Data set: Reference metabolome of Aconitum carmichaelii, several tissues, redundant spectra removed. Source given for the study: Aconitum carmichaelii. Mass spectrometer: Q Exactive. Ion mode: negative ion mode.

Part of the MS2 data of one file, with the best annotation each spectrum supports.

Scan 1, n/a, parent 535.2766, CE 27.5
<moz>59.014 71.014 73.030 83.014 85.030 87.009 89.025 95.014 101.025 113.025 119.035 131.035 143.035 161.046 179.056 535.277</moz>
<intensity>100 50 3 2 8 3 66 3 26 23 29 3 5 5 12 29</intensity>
<label>"C2H3O2-" "C3H3O2-" "" "" "C4H5O2-" "" "C3H5O3-" "" "C4H5O3-" "C5H5O3-" "C4H7O4-" "" "C6H7O4-" "C6H9O5-" "C6H11O6-" "C25H43O12- (precursor)"</label>
-> Likely formula C25H44O12 ([M-H]-, ion C25H43O12-). Confidence 0.98.

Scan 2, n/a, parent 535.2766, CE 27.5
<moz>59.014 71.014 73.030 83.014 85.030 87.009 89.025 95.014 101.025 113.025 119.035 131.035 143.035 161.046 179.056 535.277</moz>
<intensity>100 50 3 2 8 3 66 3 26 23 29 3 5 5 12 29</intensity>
<label>"C2H3O2-" "C3H3O2-" "" "" "C4H5O2-" "" "C3H5O3-" "" "C4H5O3-" "C5H5O3-" "C4H7O4-" "" "C6H7O4-" "C6H9O5-" "C6H11O6-" "C25H43O12- (precursor)"</label>
-> Likely formula C25H44O12 ([M-H]-, ion C25H43O12-). Confidence 0.98.

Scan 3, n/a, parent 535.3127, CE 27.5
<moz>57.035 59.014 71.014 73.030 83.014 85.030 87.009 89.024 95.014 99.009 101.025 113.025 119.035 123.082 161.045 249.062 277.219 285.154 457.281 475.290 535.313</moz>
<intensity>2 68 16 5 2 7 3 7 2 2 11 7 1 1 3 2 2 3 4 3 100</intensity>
<label>"" "C2H3O2-" "C3H3O2-" "C3H5O2-" "" "C4H5O2-" "C3H3O3-" "C3H5O3-" "" "" "C4H5O3-" "C5H5O3-" "" "" "C6H9O5-" "" "" "" "C24H41O8-" "C24H43O9-" "C26H47O11- (precursor)"</label>
-> Likely formula C26H48O11 ([M-H]-, ion C26H47O11-). Confidence 0.96.

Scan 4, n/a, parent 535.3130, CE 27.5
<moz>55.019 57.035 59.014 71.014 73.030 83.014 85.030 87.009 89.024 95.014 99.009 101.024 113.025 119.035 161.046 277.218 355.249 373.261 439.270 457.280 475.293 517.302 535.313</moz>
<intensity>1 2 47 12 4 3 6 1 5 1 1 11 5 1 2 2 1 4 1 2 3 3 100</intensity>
<label>"" "" "C2H3O2-" "C3H3O2-" "C3H5O2-" "C4H3O2-" "C4H5O2-" "" "C3H5O3-" "" "" "C4H5O3-" "C5H5O3-" "" "" "C18H29O2-" "" "C20H37O6-" "" "C24H41O8-" "C24H43O9-" "C26H45O10-" "C26H47O11- (precursor)"</label>
-> Likely formula C26H48O11 ([M-H]-, ion C26H47O11-). Confidence 0.97.

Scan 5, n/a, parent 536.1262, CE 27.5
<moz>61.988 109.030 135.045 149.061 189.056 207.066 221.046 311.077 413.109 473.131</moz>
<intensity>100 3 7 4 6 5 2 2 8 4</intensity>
<label>"" "" "C8H7O2-" "" "C11H9O3-" "C11H11O4-" "" "" "C18H21O11-" ""</label>
-> Formula only (level 4): ion C20H26NO16-; adduct uncertain.

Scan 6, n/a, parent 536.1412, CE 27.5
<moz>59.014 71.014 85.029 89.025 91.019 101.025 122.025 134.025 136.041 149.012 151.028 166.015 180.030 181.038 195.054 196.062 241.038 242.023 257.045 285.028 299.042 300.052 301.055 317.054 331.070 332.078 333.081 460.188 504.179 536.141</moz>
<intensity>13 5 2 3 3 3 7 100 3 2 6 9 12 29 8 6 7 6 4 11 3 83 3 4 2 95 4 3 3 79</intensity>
<label>"C2H3O2-" "C3H3O2-" "" "" "" "" "C6H4NO2-" "C7H4NO2-" "" "" "" "C7H4NO4-" "C8H6NO4-" "C8H7NO4-•" "" "C9H10NO4-" "" "" "" "" "" "C15H10NO6-" "" "" "" "C16H14NO7-" "" "" "" "C24H26NO13- (precursor)"</label>
-> Likely formula C24H27NO13 ([M-H]-, ion C24H26NO13-). Confidence 0.99.

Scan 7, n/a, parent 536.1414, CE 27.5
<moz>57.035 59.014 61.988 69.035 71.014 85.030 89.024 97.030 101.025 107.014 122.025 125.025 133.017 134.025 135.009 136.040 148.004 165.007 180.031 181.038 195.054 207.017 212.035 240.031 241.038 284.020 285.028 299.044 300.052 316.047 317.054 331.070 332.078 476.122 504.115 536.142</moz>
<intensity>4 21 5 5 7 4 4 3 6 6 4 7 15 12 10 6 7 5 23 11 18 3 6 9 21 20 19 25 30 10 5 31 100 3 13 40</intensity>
<label>"" "C2H3O2-" "" "C4H5O-" "C3H3O2-" "" "" "" "C4H5O3-" "" "C6H4NO2-" "C6H5O3-" "" "C7H4NO2-" "" "C7H6NO2-" "" "" "C8H6NO4-" "C8H7NO4-•" "C9H9NO4-•" "" "" "" "C13H7NO4-•" "" "" "C15H9NO6-•" "C15H10NO6-" "C15H10NO7-" "" "C16H13NO7-•" "C16H14NO7-" "" "C23H22NO12-" "C24H26NO13- (precursor)"</label>
-> Likely formula C24H27NO13 ([M-H]-, ion C24H26NO13-). Confidence 0.97.

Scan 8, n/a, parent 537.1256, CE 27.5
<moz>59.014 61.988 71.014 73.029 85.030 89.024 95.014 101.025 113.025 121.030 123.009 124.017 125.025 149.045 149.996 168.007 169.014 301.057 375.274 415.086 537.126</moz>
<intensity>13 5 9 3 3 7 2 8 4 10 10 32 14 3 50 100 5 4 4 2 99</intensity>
<label>"C2H3O2-" "" "C3H3O2-" "" "" "C3H5O3-" "" "C4H5O3-" "" "C7H5O2-" "" "C6H4O3-•" "C6H5O3-" "" "" "C7H4O5-•" "C7H5O5-" "" "" "" "C24H25O14- (precursor)"</label>
-> Likely formula C24H26O14 ([M-H]-, ion C24H25O14-). Confidence 0.87.

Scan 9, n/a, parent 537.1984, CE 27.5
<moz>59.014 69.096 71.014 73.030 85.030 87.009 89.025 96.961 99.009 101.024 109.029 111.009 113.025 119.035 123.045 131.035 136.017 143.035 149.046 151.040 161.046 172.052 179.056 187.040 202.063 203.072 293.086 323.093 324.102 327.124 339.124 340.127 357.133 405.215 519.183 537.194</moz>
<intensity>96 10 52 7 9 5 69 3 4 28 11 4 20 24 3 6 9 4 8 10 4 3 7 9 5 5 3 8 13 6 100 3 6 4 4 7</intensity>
<label>"C2H3O2-" "" "C3H3O2-" "C3H5O2-" "C4H5O2-" "C3H3O3-" "C3H5O3-" "" "" "C4H5O3-" "" "" "C5H5O3-" "C4H7O4-" "" "C5H7O4-" "" "C6H7O4-" "C5H9O5-" "" "C6H9O5-" "" "C6H11O6-" "" "" "" "" "" "" "C19H19O5-" "C20H19O5-" "" "C20H21O6-" "" "" "C26H33O12- (precursor)"</label>
-> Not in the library, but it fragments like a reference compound (CC1=C(COC2OC(CO)C(O)C(O)C2O)C(C(CO)C(=O)O)CC1) offset by +176.0473 = +C10H8O3. Ion C26H33O12-, neutral C26H34O12. The formula is firmer than the structure.

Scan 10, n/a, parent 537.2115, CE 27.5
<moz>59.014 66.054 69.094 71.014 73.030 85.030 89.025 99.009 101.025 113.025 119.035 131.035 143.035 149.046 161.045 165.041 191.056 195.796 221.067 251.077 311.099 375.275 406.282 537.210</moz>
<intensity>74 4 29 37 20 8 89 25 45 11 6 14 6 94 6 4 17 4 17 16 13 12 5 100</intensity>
<label>"C2H3O2-" "" "" "C3H3O2-" "C3H5O2-" "C4H5O2-" "C3H5O3-" "C4H3O3-" "C4H5O3-" "C5H5O3-" "C4H7O4-" "C5H7O4-" "C6H7O4-" "C5H9O5-" "C6H9O5-" "C5H9O6-" "C7H11O6-" "" "C8H13O7-" "C9H15O8-" "C11H19O10-" "" "" "C24H38ClO11- (precursor)"</label>
-> Likely formula C24H38O11 ([M+Cl]-, ion C24H38ClO11-). Confidence 0.95.
Candidates for C24H38O11 [M+Cl]-, with the chance of each: 0.38 CC(=O)C=CC1=C(C)CC(OC2OC(COC3OCC(O)(CO)C3O)C(O)C(O)C2O)CC1(C)C; 0.07 3-Oxo-alpha-ionol 9-[apiosyl-(1->6)-glucoside], CC1=CC(=O)CC(C)(C)C1C=CC(C)OC1OC(COC2OCC(O)(CO)C2O)C(O)C(O)C1O; 0.55 other

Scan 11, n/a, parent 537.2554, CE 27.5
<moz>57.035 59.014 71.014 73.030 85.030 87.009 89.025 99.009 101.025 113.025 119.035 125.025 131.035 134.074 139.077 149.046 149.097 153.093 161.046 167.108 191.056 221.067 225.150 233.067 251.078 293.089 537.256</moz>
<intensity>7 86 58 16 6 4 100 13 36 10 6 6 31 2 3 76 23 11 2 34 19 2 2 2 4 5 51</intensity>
<label>"C3H5O-" "C2H3O2-" "C3H3O2-" "C3H5O2-" "C4H5O2-" "C3H3O3-" "C3H5O3-" "C4H3O3-" "C4H5O3-" "C5H5O3-" "C4H7O4-" "C6H5O3-" "C5H7O4-" "" "" "C5H9O5-" "C10H13O-" "C9H13O2-" "" "C10H15O2-" "C7H11O6-" "" "" "" "C9H15O8-" "C11H17O9-" "C24H41O13- (precursor)"</label>
-> Likely formula C24H42O13 ([M-H]-, ion C24H41O13-). Confidence 0.92.

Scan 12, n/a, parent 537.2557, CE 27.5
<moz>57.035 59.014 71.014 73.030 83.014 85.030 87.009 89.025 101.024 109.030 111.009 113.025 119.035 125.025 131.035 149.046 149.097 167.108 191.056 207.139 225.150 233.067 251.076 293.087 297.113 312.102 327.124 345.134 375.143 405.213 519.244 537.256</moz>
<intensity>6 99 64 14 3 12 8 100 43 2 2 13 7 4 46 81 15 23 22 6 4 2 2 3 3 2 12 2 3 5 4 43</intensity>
<label>"C3H5O-" "C2H3O2-" "C3H3O2-" "C3H5O2-" "" "C4H5O2-" "C3H3O3-" "C3H5O3-" "C4H5O3-" "" "" "C5H5O3-" "C4H7O4-" "C6H5O3-" "C5H7O4-" "C5H9O5-" "C10H13O-" "C10H15O2-" "C7H11O6-" "C13H19O2-" "C13H21O3-" "" "" "" "" "" "" "" "" "C19H33O9-" "C24H39O12-" "C24H41O13- (precursor)"</label>
-> Likely formula C24H42O13 ([M-H]-, ion C24H41O13-). Confidence 0.91.

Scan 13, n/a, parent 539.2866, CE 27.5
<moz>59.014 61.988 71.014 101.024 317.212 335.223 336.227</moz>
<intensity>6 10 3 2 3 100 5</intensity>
<label>"C2H3O2-" "" "" "" "" "C20H31O4-" ""</label>
-> Likely formula C28H44O10 ([M-H]-, ion C28H43O10-). Confidence 0.98.

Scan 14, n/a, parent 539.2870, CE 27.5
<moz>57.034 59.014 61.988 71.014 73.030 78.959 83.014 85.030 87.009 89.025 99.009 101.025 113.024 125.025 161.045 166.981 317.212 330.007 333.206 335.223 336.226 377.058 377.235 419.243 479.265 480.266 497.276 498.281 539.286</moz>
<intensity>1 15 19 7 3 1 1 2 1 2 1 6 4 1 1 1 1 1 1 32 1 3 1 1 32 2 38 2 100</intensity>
<label>"" "C2H3O2-" "" "C3H3O2-" "C3H5O2-" "" "" "C4H5O2-" "" "C3H5O3-" "" "C4H5O3-" "C5H5O3-" "" "" "" "" "" "" "C20H31O4-" "" "" "" "" "C26H39O8-" "" "C26H41O9-" "" "C28H43O10- (precursor)"</label>
-> Ion formula C28H43O10-; adduct and structure open. Confidence 1.00.

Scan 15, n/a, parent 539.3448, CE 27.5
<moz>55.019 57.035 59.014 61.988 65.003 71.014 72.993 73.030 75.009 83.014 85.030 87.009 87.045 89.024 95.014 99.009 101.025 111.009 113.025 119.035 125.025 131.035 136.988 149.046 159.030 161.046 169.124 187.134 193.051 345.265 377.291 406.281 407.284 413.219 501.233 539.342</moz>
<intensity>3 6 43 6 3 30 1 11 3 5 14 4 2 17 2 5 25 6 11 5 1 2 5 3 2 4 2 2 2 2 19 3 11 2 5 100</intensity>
<label>"C3H3O-" "C3H5O-" "C2H3O2-" "" "" "C3H3O2-" "" "C3H5O2-" "" "C4H3O2-" "C4H5O2-" "C3H3O3-" "" "C3H5O3-" "C5H3O2-" "C4H3O3-" "C4H5O3-" "" "C5H5O3-" "C4H7O4-" "C6H5O3-" "C5H7O4-" "" "C5H9O5-" "" "C6H9O5-" "" "" "" "" "C20H41O6-" "" "" "" "" "C26H51O11- (precursor)"</label>
-> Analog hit: a known compound | CCCCCCCCCCCCOC1OC(CO)C(OC2OC(CO)C(O)C(O)C2O)C(O)C1O | [M-H]- | delta +30.0470 | +C2H6. That gives C26H52O11 ([M-H]-). The formula is firmer than the structure.

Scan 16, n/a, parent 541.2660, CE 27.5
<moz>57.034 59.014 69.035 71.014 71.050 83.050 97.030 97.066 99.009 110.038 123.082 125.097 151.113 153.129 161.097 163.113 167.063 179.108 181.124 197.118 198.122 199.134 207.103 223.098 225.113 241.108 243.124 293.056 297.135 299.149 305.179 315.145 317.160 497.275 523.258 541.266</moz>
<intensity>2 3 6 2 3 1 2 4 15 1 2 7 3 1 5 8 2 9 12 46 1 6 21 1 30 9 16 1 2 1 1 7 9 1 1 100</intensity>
<label>"" "C2H3O2-" "C4H5O-" "" "C4H7O-" "" "" "C6H9O-" "C4H3O3-" "" "C8H11O-" "C8H13O-" "C10H15O-" "" "C11H13O-" "C11H15O-" "" "C11H15O2-" "C11H17O2-" "C11H17O3-" "" "C11H19O3-" "C12H15O3-" "" "C12H17O4-" "C12H17O5-" "C12H19O5-" "" "" "" "" "C15H23O7-" "C15H25O7-" "" "" "C27H41O11- (precursor)"</label>
-> Likely formula C27H42O11 ([M-H]-, ion C27H41O11-). Confidence 0.96.

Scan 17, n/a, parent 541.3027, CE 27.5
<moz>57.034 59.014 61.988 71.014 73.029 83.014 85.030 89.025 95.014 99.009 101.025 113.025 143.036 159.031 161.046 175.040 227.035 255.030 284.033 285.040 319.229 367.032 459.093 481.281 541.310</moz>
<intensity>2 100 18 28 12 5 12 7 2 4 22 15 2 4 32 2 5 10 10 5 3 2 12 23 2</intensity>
<label>"" "C2H3O2-" "" "C3H3O2-" "C3H5O2-" "C4H3O2-" "C4H5O2-" "C3H5O3-" "" "C4H3O3-" "C4H5O3-" "C5H5O3-" "" "" "C6H9O5-" "" "C13H7O4-" "" "" "C15H9O6-" "" "" "" "C26H41O8-" ""</label>
-> Ion formula C28H45O10-; adduct and structure open. Confidence 0.99.

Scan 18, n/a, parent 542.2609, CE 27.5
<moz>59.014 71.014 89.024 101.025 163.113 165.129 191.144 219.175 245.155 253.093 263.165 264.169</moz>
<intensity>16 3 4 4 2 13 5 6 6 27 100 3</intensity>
<label>"C2H3O2-" "" "" "C4H5O3-" "" "C11H17O-" "C13H19O-" "C15H23O-" "C16H21O2-" "C9H17O8-" "C16H23O3-" ""</label>
-> Formula only (level 4): C26H41NO11, [M-H]-.
